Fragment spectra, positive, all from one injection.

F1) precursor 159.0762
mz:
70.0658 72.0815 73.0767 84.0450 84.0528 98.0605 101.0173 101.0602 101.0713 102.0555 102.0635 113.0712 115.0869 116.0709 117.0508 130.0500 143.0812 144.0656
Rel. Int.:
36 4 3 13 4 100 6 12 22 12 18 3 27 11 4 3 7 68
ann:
[C4H8N+] - - [C4H6NO+] - [C5H8NO+] - [C5H9O2+] [C4H9N2O+] [C4H8NO2+] - - [C5H11N2O+] [C5H10NO2+] - - - -
Identity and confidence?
Ion formula C6H11N2O3+; adduct and structure open. Confidence 0.98. RT 1.2 min.

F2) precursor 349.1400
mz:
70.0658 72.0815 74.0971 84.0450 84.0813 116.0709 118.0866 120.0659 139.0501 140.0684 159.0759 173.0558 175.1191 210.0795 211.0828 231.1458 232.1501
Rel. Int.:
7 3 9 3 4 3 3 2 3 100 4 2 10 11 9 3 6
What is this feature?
Unassigned. RT 1.3 min.

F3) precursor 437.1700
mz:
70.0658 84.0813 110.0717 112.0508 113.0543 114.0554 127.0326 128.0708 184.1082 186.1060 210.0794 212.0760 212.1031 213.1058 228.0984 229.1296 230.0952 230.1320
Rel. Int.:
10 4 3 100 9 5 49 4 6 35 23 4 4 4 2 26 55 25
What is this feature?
No confident match or formula. RT 1.3 min.

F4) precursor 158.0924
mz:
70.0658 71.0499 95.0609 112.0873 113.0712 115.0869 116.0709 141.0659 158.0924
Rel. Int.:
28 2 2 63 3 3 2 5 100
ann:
[C4H8N+] - - [C5H10N3+] [C5H9N2O+] [C5H11N2O+] - [C6H9N2O2+] [precursor]
Best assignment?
C6H12N3O2+; most likely C6H11N3O2 as [M+H]+. No structure assigned. Confidence 0.98. RT 1.3 min.
Structure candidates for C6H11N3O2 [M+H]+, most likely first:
- 2-amino-5-(cyanoamino)pentanoic acid, N#CNCCCC(N)C(=O)O 0.26
- NC1=NCCCC(C(=O)O)N1 0.23
- 2-amino-2-(propyliminomethylimino)acetic acid, CCCN=CN=C(N)C(=O)O 0.04
- not listed 0.47

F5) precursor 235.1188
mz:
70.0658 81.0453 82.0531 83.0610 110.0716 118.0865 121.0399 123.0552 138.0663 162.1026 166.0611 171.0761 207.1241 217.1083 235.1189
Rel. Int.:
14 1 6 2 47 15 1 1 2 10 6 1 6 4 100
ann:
[C4H8N+] - - - [C5H8N3+] [C5H12NO2+] - - [C6H8N3O+] [C9H12N3+] [C7H8N3O2+] - [C10H15N4O+] [C11H13N4O+] [precursor]
Which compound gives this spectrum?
Ion formula C11H15N4O2+; adduct and structure open. Likely class: Carboxylic acids and derivatives. Confidence 1.00. RT 1.3 min.

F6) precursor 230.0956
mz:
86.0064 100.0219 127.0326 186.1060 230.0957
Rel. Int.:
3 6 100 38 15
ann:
[C3H4NS+] [C4H6NS+] [C5H7N2S+] [C8H16N3S+] [precursor]
Which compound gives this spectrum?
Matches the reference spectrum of Ergothioneine. Formula C9H15N3O2S, ion [M+H]+, structure C[N+](C)(C)C(Cc1c[nH]c(=S)[nH]1)C(=O)[O-]. May be an in-source fragment of F3. RT 1.3 min.

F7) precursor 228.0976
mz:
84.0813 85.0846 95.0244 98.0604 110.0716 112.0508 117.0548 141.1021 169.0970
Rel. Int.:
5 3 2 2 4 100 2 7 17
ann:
[C5H10N+] - - - - [C4H6N3O+] - [C7H13N2O+] [C8H13N2O2+]
Best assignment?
C9H14N3O4+; most likely C9H13N3O4 as [M+H]+. No structure assigned. Confidence 0.96. RT 1.4 min.
Structure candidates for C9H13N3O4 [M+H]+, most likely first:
- Deoxycytidine, N=c1ccn(C2CC(O)C(CO)O2)c(O)n1 0.44
- O=c1nccc(NC2CC(O)C(CO)O2)[nH]1 0.05
- not listed 0.51

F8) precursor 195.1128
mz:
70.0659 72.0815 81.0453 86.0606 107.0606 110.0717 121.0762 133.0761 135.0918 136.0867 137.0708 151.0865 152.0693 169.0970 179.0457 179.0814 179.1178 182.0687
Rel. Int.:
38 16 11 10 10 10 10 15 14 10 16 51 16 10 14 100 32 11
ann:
[C4H8N+] [C4H10N+] [C4H5N2+] [C4H8NO+] [C6H7N2+] - [C7H9N2+] [C8H9N2+] [C8H11N2+] - [C7H9N2O+] [C8H11N2O+] - [C8H13N2O2+] - [C9H11N2O2+] - -
What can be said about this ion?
Ion formula C10H15N2O2+; adduct and structure open. Confidence 0.94. RT 1.4 min.

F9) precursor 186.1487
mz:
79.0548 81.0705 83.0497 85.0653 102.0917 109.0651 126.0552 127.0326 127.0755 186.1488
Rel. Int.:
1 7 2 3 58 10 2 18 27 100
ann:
- [C6H9+] - [C5H9O+] [C5H12NO+] [C7H9O+] - - [C7H11O2+] [precursor]
Identity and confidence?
Ion formula C10H20NO2+; adduct and structure open. Confidence 1.00. RT 1.4 min.

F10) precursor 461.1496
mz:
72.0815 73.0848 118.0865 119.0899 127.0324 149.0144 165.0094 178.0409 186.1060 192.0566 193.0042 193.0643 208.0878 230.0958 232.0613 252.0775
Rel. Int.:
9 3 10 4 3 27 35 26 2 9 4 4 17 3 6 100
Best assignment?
Unknown. RT 1.4 min.

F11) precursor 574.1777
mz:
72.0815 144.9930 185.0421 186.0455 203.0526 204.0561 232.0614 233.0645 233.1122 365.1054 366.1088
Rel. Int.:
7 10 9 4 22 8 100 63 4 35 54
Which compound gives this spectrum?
Unknown. RT 1.4 min.

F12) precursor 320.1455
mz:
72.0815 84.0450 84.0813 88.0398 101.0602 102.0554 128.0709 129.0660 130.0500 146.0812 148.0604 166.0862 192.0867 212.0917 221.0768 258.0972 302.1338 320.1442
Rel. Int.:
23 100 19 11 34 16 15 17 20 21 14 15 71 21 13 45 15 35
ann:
[C4H10N+] [C4H6NO+] [C5H10N+] [C3H6NO2+] [C5H9O2+] [C4H8NO2+] [C6H10NO2+] [C5H9N2O2+] [C5H8NO3+] [C6H12NO3+] [C5H10NO4+] [C9H12NO2+] [C7H14NO5+] [C10H14NO4+] [C7H13N2O6+] [C11H16NO6+] - [precursor]
Which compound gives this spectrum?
C12H22N3O7+; most likely C12H21N3O7 as [M+H]+. No structure assigned. Confidence 0.96. RT 1.5 min.

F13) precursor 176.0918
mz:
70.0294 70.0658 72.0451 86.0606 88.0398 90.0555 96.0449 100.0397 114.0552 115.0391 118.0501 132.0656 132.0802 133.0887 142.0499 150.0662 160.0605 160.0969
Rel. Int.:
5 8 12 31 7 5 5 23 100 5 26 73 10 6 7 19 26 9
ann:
[C3H4NO+] [C4H8N+] [C3H6NO+] [C4H8NO+] [C3H6NO2+] [C3H8NO2+] [C5H6NO+] [C4H6NO2+] [C5H8NO2+] [C5H7O3+] [C4H8NO3+] [C5H10NO3+] - - [C6H8NO3+] - [C6H10NO4+] -
Annotation?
C7H14NO4+; most likely C7H13NO4 as [M+H]+. No structure assigned. Confidence 0.84. RT 1.5 min.

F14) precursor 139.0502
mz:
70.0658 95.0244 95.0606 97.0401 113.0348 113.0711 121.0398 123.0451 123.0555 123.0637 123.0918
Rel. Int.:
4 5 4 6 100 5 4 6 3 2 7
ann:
- [C4H3N2O+] - [C4H5N2O+] [C4H5N2O2+] - - - - - -
What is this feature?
Ion formula C6H7N2O2+; adduct and structure open. Confidence 1.00. RT 1.5 min.

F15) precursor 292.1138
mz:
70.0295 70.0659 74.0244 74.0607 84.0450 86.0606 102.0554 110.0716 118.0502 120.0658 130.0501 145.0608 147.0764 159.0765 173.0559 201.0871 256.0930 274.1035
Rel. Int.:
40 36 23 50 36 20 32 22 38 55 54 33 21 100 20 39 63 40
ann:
[C3H4NO+] [C4H8N+] [C2H4NO2+] [C3H8NO+] [C4H6NO+] [C4H8NO+] [C4H8NO2+] [C5H8N3+] [C4H8NO3+] [C4H10NO3+] [C5H8NO3+] [C5H9N2O3+] [C5H11N2O3+] [C6H11N2O3+] [C6H9N2O4+] [C8H13N2O4+] [C10H14N3O5+] [C10H16N3O6+]
Identity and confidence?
C10H18N3O7+; most likely C10H17N3O7 as [M+H]+. No structure assigned. Confidence 0.96. RT 1.5 min.
Structure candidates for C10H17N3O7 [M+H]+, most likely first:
- Asp-Gly-Thr, CC(O)C(NC(=O)CNC(=O)C(N)CC(=O)O)C(=O)O 0.11
- not listed 0.89

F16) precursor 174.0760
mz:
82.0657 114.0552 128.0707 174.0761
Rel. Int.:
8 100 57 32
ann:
[C5H8N+] [C5H8NO2+] [C6H10NO2+] [precursor]
Best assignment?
C7H12NO4+; most likely C7H11NO4 as [M+H]+. No structure assigned. Likely class: Carboxylic acids and derivatives. Confidence 0.92. RT 1.6 min.

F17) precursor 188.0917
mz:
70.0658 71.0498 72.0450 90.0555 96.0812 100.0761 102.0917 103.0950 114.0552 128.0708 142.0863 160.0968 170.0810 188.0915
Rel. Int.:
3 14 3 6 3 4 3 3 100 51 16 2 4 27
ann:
[C4H8N+] - - - [C6H10N+] [C5H10NO+] - - [C5H8NO2+] [C6H10NO2+] [C7H12NO2+] - [C8H12NO3+] [precursor]
Identity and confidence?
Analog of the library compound (CC(=O)OCC(NC(C)C(=O)O)C(=O)O); mass difference -31.9898, -O2. (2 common, 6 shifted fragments) So [M+H]+ of C8H13NO4. Treat the relationship as a lead only. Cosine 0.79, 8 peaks. RT 1.6 min.

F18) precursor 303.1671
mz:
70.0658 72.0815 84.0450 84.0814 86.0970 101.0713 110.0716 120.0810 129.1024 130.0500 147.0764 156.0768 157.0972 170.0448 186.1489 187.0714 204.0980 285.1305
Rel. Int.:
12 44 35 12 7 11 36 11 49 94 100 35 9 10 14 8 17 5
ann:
[C4H8N+] [C4H10N+] [C4H6NO+] [C5H10N+] [C5H12N+] [C4H9N2O+] [C5H8N3+] [C8H10N+] [C6H13N2O+] [C5H8NO3+] [C5H11N2O3+] [C6H10N3O2+] [C7H13N2O2+] [C7H8NO4+] [C10H20NO2+] [C7H11N2O4+] [C7H14N3O4+] -
Best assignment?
C12H23N4O5+; most likely C12H22N4O5 as [M+H]+. No structure assigned. Confidence 0.94. RT 1.7 min.
Structure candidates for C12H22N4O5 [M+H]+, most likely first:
- Gly-Val-Gln, CC(C)C(NC(=O)CN)C(=O)NC(CCC(N)=O)C(=O)O 0.41
- not listed 0.59

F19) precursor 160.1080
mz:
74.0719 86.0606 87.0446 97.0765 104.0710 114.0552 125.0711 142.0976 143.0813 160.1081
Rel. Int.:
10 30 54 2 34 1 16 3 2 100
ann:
- [C4H8NO+] [C4H7O2+] [C5H9N2+] [C4H10NO2+] - [C6H9N2O+] [C6H12N3O+] - [precursor]
What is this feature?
Ion formula C6H14N3O2+; adduct and structure open. Likely class: Carboxylic acids and derivatives. Confidence 1.00. RT 1.7 min.

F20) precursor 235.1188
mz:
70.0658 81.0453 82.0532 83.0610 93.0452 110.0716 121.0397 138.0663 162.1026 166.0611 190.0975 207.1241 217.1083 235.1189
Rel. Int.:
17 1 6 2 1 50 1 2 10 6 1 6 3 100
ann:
[C4H8N+] - - [C4H7N2+] - [C5H8N3+] - [C6H8N3O+] [C9H12N3+] [C7H8N3O2+] - [C10H15N4O+] [C11H13N4O+] [precursor]
What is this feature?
Ion formula C11H15N4O2+; adduct and structure open. Confidence 1.00. RT 1.7 min.

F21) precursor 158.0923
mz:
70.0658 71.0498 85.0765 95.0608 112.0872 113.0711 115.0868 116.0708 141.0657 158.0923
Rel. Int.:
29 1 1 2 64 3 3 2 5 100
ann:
[C4H8N+] - - - [C5H10N3+] [C5H9N2O+] [C5H11N2O+] - [C6H9N2O2+] [precursor]
What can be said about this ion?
C6H12N3O2+; most likely C6H11N3O2 as [M+H]+. No structure assigned. Confidence 0.98. RT 1.7 min.
Structure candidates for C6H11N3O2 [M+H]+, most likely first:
- 2-amino-5-(cyanoamino)pentanoic acid, N#CNCCCC(N)C(=O)O 0.26
- NC1=NCCCC(C(=O)O)N1 0.23
- 2-amino-2-(propyliminomethylimino)acetic acid, CCCN=CN=C(N)C(=O)O 0.04
- not listed 0.47

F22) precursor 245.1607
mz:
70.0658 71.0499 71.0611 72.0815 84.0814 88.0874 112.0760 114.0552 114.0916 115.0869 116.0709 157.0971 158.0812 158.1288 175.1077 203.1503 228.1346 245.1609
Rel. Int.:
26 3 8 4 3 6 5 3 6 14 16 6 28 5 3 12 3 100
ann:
[C4H8N+] [C4H7O+] [C3H7N2+] [C4H10N+] [C5H10N+] [C3H10N3+] [C6H10NO+] [C5H8NO2+] [C6H12NO+] [C5H11N2O+] [C5H10NO2+] [C7H13N2O2+] [C7H12NO3+] [C7H16N3O+] [C7H15N2O3+] [C8H19N4O2+] [C10H18N3O3+] [precursor]
What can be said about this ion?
C10H21N4O3+; most likely C10H20N4O3 as [M+H]+. No structure assigned. Confidence 0.97. RT 1.7 min.
Structure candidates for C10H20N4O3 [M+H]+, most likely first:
- CC(=O)NC(CCCNC(=N)N(C)C)C(=O)O (in silico) 0.10
- CN=C(NC)NCCCC(NC(C)=O)C(=O)O (in silico) 0.04
- not listed 0.86

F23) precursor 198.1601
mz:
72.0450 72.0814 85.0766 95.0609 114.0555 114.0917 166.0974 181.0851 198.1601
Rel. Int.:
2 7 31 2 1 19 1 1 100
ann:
[C3H6NO+] [C4H10N+] [C4H9N2+] [C5H7N2+] - [C6H12NO+] - - [precursor]
Identity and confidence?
Ion formula C10H20N3O+; adduct and structure open. Confidence 0.99. RT 1.8 min.

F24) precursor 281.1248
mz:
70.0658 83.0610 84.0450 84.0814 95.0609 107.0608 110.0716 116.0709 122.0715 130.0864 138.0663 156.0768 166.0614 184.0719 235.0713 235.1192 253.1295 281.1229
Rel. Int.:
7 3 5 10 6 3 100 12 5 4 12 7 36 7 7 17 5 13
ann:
[C4H8N+] - [C4H6NO+] [C5H10N+] [C5H7N2+] - [C5H8N3+] [C5H10NO2+] [C6H8N3+] - [C6H8N3O+] [C6H10N3O2+] [C7H8N3O2+] [C7H10N3O3+] [C11H11N2O4+] [C11H15N4O2+] [C11H17N4O3+] [precursor]
Best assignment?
C12H17N4O4+; most likely C12H16N4O4 as [M+H]+. No structure assigned. Confidence 0.94. RT 1.9 min.
Structure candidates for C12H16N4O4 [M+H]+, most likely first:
- O=CNC(Cc1cnc[nH]1)C(=O)N1CCCC1C(=O)O (in silico) 0.16
- not listed 0.84

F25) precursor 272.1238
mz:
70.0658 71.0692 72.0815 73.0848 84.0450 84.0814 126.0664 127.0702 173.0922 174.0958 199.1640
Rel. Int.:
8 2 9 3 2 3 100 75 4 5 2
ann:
[C4H8N+] - [C4H10N+] - - - [C5H8N3O+] - [C7H13N2O3+] - -
Annotation?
Ion formula C11H18N3O5+; adduct and structure open. This ion alone may not settle the call. Confidence 0.96. RT 1.9 min.

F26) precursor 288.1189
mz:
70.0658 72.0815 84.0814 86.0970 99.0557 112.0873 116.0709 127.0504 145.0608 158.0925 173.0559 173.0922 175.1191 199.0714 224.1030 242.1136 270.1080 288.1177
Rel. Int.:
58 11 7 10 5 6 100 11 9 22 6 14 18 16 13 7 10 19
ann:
[C4H8N+] [C4H10N+] [C5H10N+] [C5H12N+] [C4H7N2O+] [C5H10N3+] [C5H10NO2+] [C5H7N2O2+] [C5H9N2O3+] [C6H12N3O2+] [C6H9N2O4+] [C7H13N2O3+] - [C8H11N2O4+] [C10H14N3O3+] [C10H16N3O4+] [C11H16N3O5+] [precursor]
Annotation?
C11H18N3O6+; most likely C11H17N3O6 as [M+H]+. No structure assigned. Confidence 0.94. RT 2.0 min.
Structure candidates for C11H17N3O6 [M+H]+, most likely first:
- Asp-Gly-Pro, NC(CC(=O)O)C(=O)NCC(=O)N1CCCC1C(=O)O 0.27
- NC(CC(=O)NCC(=O)N1CCCC1C(=O)O)C(=O)O (in silico) 0.09
- not listed 0.64

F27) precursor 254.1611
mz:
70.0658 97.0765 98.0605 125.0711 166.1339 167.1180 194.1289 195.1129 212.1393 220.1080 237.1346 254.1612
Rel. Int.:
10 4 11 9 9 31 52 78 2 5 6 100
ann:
[C4H8N+] [C5H9N2+] [C5H8NO+] [C6H9N2O+] [C9H16N3+] [C9H15N2O+] [C10H16N3O+] [C10H15N2O2+] - - [C11H17N4O2+] [precursor]
Best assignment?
Ion formula C11H20N5O2+; adduct and structure open. Confidence 1.00. RT 2.0 min.

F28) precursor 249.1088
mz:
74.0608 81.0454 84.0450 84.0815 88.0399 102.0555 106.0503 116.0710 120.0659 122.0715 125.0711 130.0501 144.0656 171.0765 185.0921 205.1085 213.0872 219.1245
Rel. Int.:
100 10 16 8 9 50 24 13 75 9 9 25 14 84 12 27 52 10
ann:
[C3H8NO+] [C4H5N2+] [C4H6NO+] [C5H10N+] [C3H6NO2+] [C4H8NO2+] [C3H8NO3+] [C5H10NO2+] [C4H10NO3+] - [C6H9N2O+] [C5H8NO3+] [C6H10NO3+] [C7H11N2O3+] [C8H13N2O3+] - [C9H13N2O4+] -
Identity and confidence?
C9H17N2O6+; most likely C9H16N2O6 as [M+H]+. No structure assigned. Confidence 0.99. RT 2.0 min.

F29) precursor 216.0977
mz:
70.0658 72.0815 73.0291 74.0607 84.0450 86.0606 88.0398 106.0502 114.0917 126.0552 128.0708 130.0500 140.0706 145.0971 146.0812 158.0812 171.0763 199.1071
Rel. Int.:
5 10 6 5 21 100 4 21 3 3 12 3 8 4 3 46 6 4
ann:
[C4H8N+] [C4H10N+] [C3H5O2+] [C3H8NO+] [C4H6NO+] [C4H8NO+] [C3H6NO2+] [C3H8NO3+] - - [C6H10NO2+] - [C7H10NO2+] - - [C7H12NO3+] [C7H11N2O3+] -
Best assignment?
Ion formula C8H14N3O4+; adduct and structure open. Confidence 0.99. RT 2.1 min.

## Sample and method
Source given for the study: Streptomyces
Mass spectrometer: Q Exactive
Genotype: wild type
Medium: SY
Extract: methanol
Study: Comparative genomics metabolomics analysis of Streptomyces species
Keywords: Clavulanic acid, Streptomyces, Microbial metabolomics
